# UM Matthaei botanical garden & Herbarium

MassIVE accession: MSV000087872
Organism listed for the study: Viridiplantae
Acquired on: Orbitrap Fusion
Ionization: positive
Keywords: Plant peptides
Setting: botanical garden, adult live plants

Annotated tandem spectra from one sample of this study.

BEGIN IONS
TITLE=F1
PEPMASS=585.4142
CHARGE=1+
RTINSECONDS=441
67.0548 33 C5H7+
81.0704 63 C6H9+
95.0858 67 C7H11+
97.1015 51 C7H13+
107.0858 52 C8H11+
109.1013 46 C8H13+
119.0857 35 C9H11+
121.1013 45 C9H13+
125.0961 81 C8H13O+
145.1010 43 C11H13+
157.1010 39 C12H13+
171.1166 35 C13H15+
183.1165 32 C14H15+
189.1119 56 C9H17O4+
275.2007 31 C18H27O2+
381.2787 64 C26H37O2+
383.2940 48 C26H39O2+
395.2945 43 C27H39O2+
531.3810 33
549.3937 57 C36H53O4+ (loss of 2 H2O)
567.4042 100 C36H55O5+ (loss of H2O)
585.4151 45 C36H57O6+ (precursor)
END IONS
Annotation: Composition C36H57O6+; not identified further.

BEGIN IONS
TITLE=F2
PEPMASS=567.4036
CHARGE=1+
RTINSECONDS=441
67.0549 15 C5H7+
81.0703 37 C6H9+
83.0860 15 C6H11+
93.0702 14 C7H9+
95.0858 31 C7H11+
97.1014 25 C7H13+
107.0492 24 C7H7O+
107.0858 19 C8H11+
109.0651 31 C7H9O+
109.1014 16 C8H13+
119.0857 20 C9H11+
121.1012 22 C9H13+
125.0960 34 C8H13O+
169.1006 14 C13H13+
183.1163 14 C14H15+
189.1120 20 C9H17O4+
275.2004 23 C18H27O2+
381.2784 47 C26H37O2+
395.2925 14
531.3826 22 C36H51O3+ (loss of 2 H2O)
549.3936 38 C36H53O4+ (loss of H2O)
567.4042 100 C36H55O5+ (precursor)
END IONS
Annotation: Composition C36H55O5+; not identified further. May be an in-source fragment of F1.

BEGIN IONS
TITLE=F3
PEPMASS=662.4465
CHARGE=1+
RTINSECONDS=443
71.0861 21 C5H11+
87.0445 37 C4H7O2+
89.0601 16 C4H9O2+
103.0392 100 C4H7O3+
121.0649 10 C8H9O+
131.0702 20 C6H11O3+
133.0858 18 C6H13O3+
147.0651 15 C6H11O4+
147.0802 6 C10H11O+
165.0908 13 C10H13O2+
175.0963 20 C8H15O4+
191.0912 10 C8H15O5+
191.1426 10 C13H19O+
217.1588 6 C15H21O+
219.1225 7 C10H19O5+
235.1158 11
235.1688 30 C15H23O2+
279.1944 9
305.2470 13 C20H33O2+
505.2625 6
575.3421 14 C29H51O11+ (loss of C5H13N)
662.4443 10 C34H64NO11+ (precursor)
END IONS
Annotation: C34H64NO11+; most likely C34H60O11 as [M+NH4]+. No structure assigned. Class: Benzene and substituted derivatives.
Ranked candidates for C34H60O11 [M+NH4]+: 0.20 CCC(C)(C)c1ccc(OCCOCCOCCOCCOCCOCCOCCOCCOCC(=O)O)c(C(C)(C)CC)c1 (in silico); 0.80 something else

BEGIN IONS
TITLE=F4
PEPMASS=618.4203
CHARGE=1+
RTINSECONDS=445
87.0445 36 C4H7O2+
89.0601 11 C4H9O2+
103.0392 100 C4H7O3+
131.0702 36 C6H11O3+
133.0858 19 C6H13O3+
147.0651 20 C6H11O4+
165.0907 19 C10H13O2+
175.0963 37 C8H15O4+
191.0910 15 C8H15O5+
219.1224 12 C10H19O5+
235.1165 21
235.1689 41 C15H23O2+
279.1947 17 C17H27O3+
305.2472 15 C20H33O2+
311.1458 13
312.1494 11
329.1573 66
329.1954 11 C17H29O6+
330.1599 63
461.2374 28 C22H37O10+
531.3157 64 C27H47O10+ (loss of C5H13N)
618.4189 58 C32H60NO10+ (precursor)
END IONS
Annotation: C32H60NO10+; most likely C32H56O10 as [M+NH4]+. No structure assigned. Class: Benzene and substituted derivatives.
Ranked candidates for C32H56O10 [M+NH4]+: 0.11 CCC(C)(C)c1ccc(OCCOCCOCCOCCOCCOCCOCCOCC(=O)O)c(C(C)(C)CC)c1 (in silico); 0.89 something else

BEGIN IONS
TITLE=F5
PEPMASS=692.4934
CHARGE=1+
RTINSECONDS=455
71.0861 30 C5H11+
87.0445 14 C4H7O2+
89.0601 100 C4H9O2+
121.0648 14 C8H9O+
131.0702 9 C6H11O3+
133.0858 92 C6H13O3+
147.0802 11 C10H11O+
165.0908 17 C10H13O2+
175.0964 6 C8H15O4+
177.1120 34 C8H17O4+
191.1064 5 C12H15O2+
191.1430 14
209.1167 8 C12H17O3+
217.1584 12
221.1381 5 C10H21O5+
235.1691 33
261.2209 5
279.1945 7
305.2470 24 C20H33O2+
605.3896 19
675.4725 5
692.4940 8 C36H70NO11+ (precursor)
END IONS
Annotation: Level 3: related to the [M+NH4]+ ion of Nonoxynol-9, CCCCCCCCCc1ccc(OCCOCCOCCOCCOCCOCCOCCOCCOCCO)cc1, with +C3H6O (+58.0419 Da). That gives C36H66O11 ([M+NH4]+). Treat the relationship as a lead only.

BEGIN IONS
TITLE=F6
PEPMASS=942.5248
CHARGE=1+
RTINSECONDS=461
67.0548 5 C5H7+
83.0861 1
97.0287 24 C5H5O2+
99.0443 5 C5H7O2+
109.0286 6 C6H5O2+
109.1014 100 C8H13+
125.0961 3
127.0390 12 C6H7O3+
127.1117 33 C8H15O+
145.0495 3
169.0493 1
187.0595 1
223.1325 65 C13H19O3+
253.1441 2
271.1535 8 C14H23O5+
289.1641 61 C14H25O6+
331.1755 3
END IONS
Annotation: C44H80NO20+; most likely C44H76O20 as [M+NH4]+. No structure assigned. Class: Saccharolipids.

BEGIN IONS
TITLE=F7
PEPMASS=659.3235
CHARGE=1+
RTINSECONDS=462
68.0059 1
131.1275 1
167.0312 2 C6H8NaO4+
311.1468 8 C14H24NaO6+
313.0404 1
329.1566 34 C14H26NaO7+
353.1569 2 C16H26NaO7+
359.2949 1
371.1674 25 C16H28NaO8+
373.0243 1
430.5099 1
439.4373 1
511.8499 1
613.5455 1
659.3241 100 C30H52NaO14+ (precursor)
END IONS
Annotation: C30H52NaO14+; most likely C30H52O14 as [M+Na]+. No structure assigned.

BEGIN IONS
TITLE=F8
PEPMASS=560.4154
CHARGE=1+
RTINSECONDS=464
71.0861 27 C5H11+
87.0444 7 C4H7O2+
89.0601 91
121.0649 23 C8H9O+
131.0701 5 C6H11O3+
133.0859 100
147.0802 10 C10H11O+
165.0909 38 C10H13O2+
177.1119 37
191.1428 19 C13H19O+
209.1171 17 C12H17O3+
211.1320 5 C12H19O3+
217.1582 5 C15H21O+
221.1385 8
235.1689 49 C15H23O2+
279.1948 21 C17H27O3+
305.2474 11 C20H33O2+
315.1796 6 C16H27O6+
403.2323 34 C20H35O8+
473.3107 91 C25H45O8+ (loss of C5H13N)
543.3900 9 C30H55O8+ (loss of NH3)
560.4135 7 C30H58NO8+ (precursor)
END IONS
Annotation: C30H58NO8+; most likely C30H54O8 as [M+NH4]+. No structure assigned. Class: Benzene and substituted derivatives.
Ranked candidates for C30H54O8 [M+NH4]+: 0.18 CCC(C)(C)c1ccc(OCCOCCOCCOCCOCCOCCOCCO)c(C(C)(C)CC)c1 (in silico); 0.82 something else

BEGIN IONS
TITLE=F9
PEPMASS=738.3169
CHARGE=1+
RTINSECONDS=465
67.0548 2
74.0970 2
81.0339 3
81.0704 1
95.0859 1
99.0442 1
109.0286 48 C6H5O2+
109.1013 14 C8H13+
127.0389 14 C6H7O3+
127.1118 2
139.0388 2
169.0493 100 C8H9O4+
211.0598 8 C10H11O5+
229.0705 4 C10H13O6+
253.1431 9 C14H21O4+
289.0914 2
295.1537 27 C16H23O5+
415.1946 1
597.4866 10
END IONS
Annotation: C32H52NO18+; most likely C32H48O18 as [M+NH4]+. No structure assigned.

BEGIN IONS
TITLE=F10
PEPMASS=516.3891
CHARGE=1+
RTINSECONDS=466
71.0861 19 C5H11+
87.0444 5 C4H7O2+
89.0601 65
121.0649 22 C8H9O+
133.0858 71
147.0802 7 C10H11O+
165.0909 34 C10H13O2+
167.1060 4 C10H15O2+
177.1119 29
191.1428 11 C13H19O+
209.1170 20 C12H17O3+
217.1586 3
221.1381 4
235.1690 41 C15H23O2+
253.1421 4
271.1537 9 C14H23O5+
279.1951 13 C17H27O3+
305.2471 4
315.1805 4 C16H27O6+
359.2058 61 C18H31O7+
429.2842 100 C23H41O7+ (loss of C5H13N)
499.3628 5 C28H51O7+ (loss of NH3)
END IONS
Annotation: Composition C28H54NO7+; not identified further. Class: Benzene and substituted derivatives.

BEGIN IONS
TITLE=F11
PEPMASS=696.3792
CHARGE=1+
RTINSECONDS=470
57.0709 2
59.0499 2
67.0549 5 C5H7+
81.0340 4 C5H5O+
83.0859 2
95.0859 2
97.0287 36 C5H5O2+
99.0445 3
109.0286 70 C6H5O2+
109.1014 100 C8H13+
127.0390 56 C6H7O3+
127.1118 28 C8H15O+
139.0390 3
169.0493 27 C8H9O4+
187.0599 6 C8H11O5+
223.1326 34 C13H19O3+
253.1431 27 C14H21O4+
262.2520 2
271.1538 9 C14H23O5+
295.1536 7 C16H23O5+
313.1637 6 C16H25O6+
331.1747 20 C16H27O7+
END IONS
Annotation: C32H58NO15+; most likely C32H54O15 as [M+NH4]+. No structure assigned. Class: Saccharolipids.
Ranked candidates for C32H54O15 [M+NH4]+: 0.08 CCC(C)CCCC(=O)OC1C(COC(C)=O)OC(OCC2(O)OC(CO)C(OC(C)=O)C2OC(=O)CCCC(C)CC)C(O)C1O; 0.05 CC(=O)OCC1OC(OCC2(O)OC(CO)C(OC(C)=O)C2OC(=O)CCCCC(C)C)C(O)C(O)C1OC(=O)CCCCC(C)C; 0.87 something else

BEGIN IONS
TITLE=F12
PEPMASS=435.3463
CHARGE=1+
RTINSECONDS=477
81.0703 1
93.0701 4
107.0858 7 C8H11+
109.0649 7 C7H9O+
115.0754 2
119.0855 2
121.0648 3
121.1013 1
133.1012 7 C10H13+
135.1167 7 C10H15+
137.0960 1
145.1013 1
146.9818 2
151.1114 1
157.1011 1
161.0959 14 C11H13O+
169.0263 1
179.1065 100 C11H15O2+
197.1168 5 C11H17O3+
257.2465 1
321.1434 14
435.3476 2 C27H47O4+ (precursor)
END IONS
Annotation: C27H47O4+; most likely C27H46O4 as [M+H]+. No structure assigned.
Ranked candidates for C27H46O4 [M+H]+: 0.52 3-O-palmitoylloliolide, CCCCCCCCCCCCCCCC(=O)OC1CC(C)(C)C2=CC(=O)OC2(C)C1; 0.48 something else

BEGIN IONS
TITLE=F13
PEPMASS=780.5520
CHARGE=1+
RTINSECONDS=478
109.0286 8 C6H5O2+
109.1014 2
124.9998 2
127.0389 2
169.0493 19 C8H9O4+
184.0731 100 C5H15NO4P+
185.0769 1
211.0601 2
253.1430 2
295.1535 8 C16H23O5+
END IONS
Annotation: [M+H]+ of PC 36:5, C44H78NO8P (rule-based lipid annotation). Sum composition; the individual chains are not resolved.

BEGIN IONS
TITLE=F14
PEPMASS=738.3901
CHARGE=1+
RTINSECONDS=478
67.0548 5 C5H7+
74.0970 2
81.0340 5 C5H5O+
81.0703 2
95.0859 1
97.0287 3
99.0445 2
109.0286 84 C6H5O2+
109.1013 43 C8H13+
127.0389 19 C6H7O3+
127.1117 4 C8H15O+
139.0387 2
169.0493 100 C8H9O4+
187.0598 7 C8H11O5+
211.0594 3
253.1430 9 C14H21O4+
271.1536 11 C14H23O5+
295.1536 38 C16H23O5+
313.1630 2
331.1749 5 C16H27O7+
373.1855 4
597.4879 7
END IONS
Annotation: C34H60NO16+; most likely C34H56O16 as [M+NH4]+. No structure assigned. Class: Saccharolipids.

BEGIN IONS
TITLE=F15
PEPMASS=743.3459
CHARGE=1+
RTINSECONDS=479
81.0701 1
121.1007 1
184.0733 5
209.0419 4 C8H10NaO5+
329.0837 13 C12H18NaO9+
353.1586 2
371.1659 2
395.1674 5 C18H28NaO8+
413.1776 100 C18H30NaO9+
571.4714 1
602.5206 4
743.3446 65 C34H56NaO16+ (precursor)
END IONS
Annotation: C34H56NaO16+; most likely C34H56O16 as [M+Na]+. No structure assigned. Class: Saccharolipids.

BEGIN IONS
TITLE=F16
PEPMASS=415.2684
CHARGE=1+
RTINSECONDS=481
57.0706 3
67.0548 10 C5H7+
69.0341 3
81.0340 4 C5H5O+
81.0703 1
83.0860 4 C6H11+
97.0287 9 C5H5O2+
99.0444 2
109.0286 5 C6H5O2+
109.1013 100 C8H13+
119.0856 2
127.0389 15 C6H7O3+
127.1117 6 C8H15O+
271.1536 7 C14H23O5+
END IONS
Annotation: Composition C22H39O7+; not identified further.

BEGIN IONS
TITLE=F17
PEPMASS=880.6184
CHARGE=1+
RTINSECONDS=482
71.0861 18 C5H11+
73.0654 7 C4H9O+
83.0860 2
85.1016 20 C6H13+
87.0445 19 C4H7O2+
89.0601 100 C4H9O2+
99.1172 4
107.0706 2
117.0911 10 C6H13O2+
130.0862 3
131.0701 6 C6H11O3+
133.0858 66 C6H13O3+
135.1017 2
141.1634 6 C10H21+
161.1166 2
175.0967 5 C8H15O4+
177.1120 21 C8H17O4+
179.1273 1
221.1376 4 C10H21O5+
265.1629 1
273.2421 3
880.6198 3 C42H90NO17+ (precursor)
END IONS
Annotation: C42H90NO17+; most likely C42H86O17 as [M+NH4]+. No structure assigned. Class: Organooxygen compounds.
Ranked candidates for C42H86O17 [M+NH4]+: 0.30 CCCCCCCCCCOCCOCCOCCOCCOCCOCCOCCOCCOCCOCCOCCOCCOCCOCCOCCOCCO; 0.70 something else

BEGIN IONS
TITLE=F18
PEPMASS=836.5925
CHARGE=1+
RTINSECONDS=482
71.0861 18 C5H11+
73.0654 6 C4H9O+
83.0859 2
85.1016 21 C6H13+
87.0445 16 C4H7O2+
89.0601 100 C4H9O2+
99.1171 3
107.0706 2
117.0911 8 C6H13O2+
130.0861 3
131.0702 5 C6H11O3+
133.0858 67 C6H13O3+
135.1010 2
141.1636 7 C10H21+
161.1171 2
175.0961 4
177.1120 22 C8H17O4+
221.1382 4 C10H21O5+
265.1643 1
273.2412 2
283.1747 1
836.5946 3 C40H86NO16+ (precursor)
END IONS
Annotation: C40H86NO16+; most likely C40H82O16 as [M+NH4]+. No structure assigned. Class: Organooxygen compounds.
Ranked candidates for C40H82O16 [M+NH4]+: 0.43 CCCCCCCCCCOCCOCCOCCOCCOCCOCCOCCOCCOCCOCCOCCOCCOCCOCCOCCO; 0.57 something else

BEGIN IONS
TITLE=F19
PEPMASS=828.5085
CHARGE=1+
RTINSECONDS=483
67.0549 74 C5H7+
79.0547 57 C6H7+
81.0704 93 C6H9+
91.0545 63 C7H7+
93.0702 92 C7H9+
95.0858 95 C7H11+
105.0701 59 C8H9+
107.0857 68 C8H11+
109.1013 56 C8H13+
119.0856 76 C9H11+
121.1012 91 C9H13+
131.0856 62 C10H11+
133.1010 100 C10H13+
135.1166 48 C10H15+
145.1010 65 C11H13+
147.1167 72 C11H15+
159.1166 44 C12H15+
171.1164 49 C13H15+
307.2263 92 C19H31O3+
335.2581 87 C21H35O3+
337.1999 42 C19H29O5+
597.4136 72
END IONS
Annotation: Ion C43H74NO14+; neutral C43H70O14, RDBE 9; structure open.

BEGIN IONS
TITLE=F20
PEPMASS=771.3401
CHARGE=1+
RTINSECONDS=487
95.0857 2
109.0285 2
109.1012 2
169.0490 2
184.0731 8
185.0761 2
191.0314 7 C8H8NaO4+
209.0410 3
251.0513 4
311.0738 3
313.2737 2
321.1300 1
335.1457 2
371.1681 1
381.1511 8 C17H26NaO8+
395.1675 9 C18H28NaO8+
423.1604 3
437.1795 3
441.1727 100 C19H30NaO10+
455.1882 98 C20H32NaO10+
745.8671 1
771.3394 87 C35H56NaO17+ (precursor)
END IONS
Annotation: C35H56NaO17+; most likely C35H56O17 as [M+Na]+. No structure assigned.
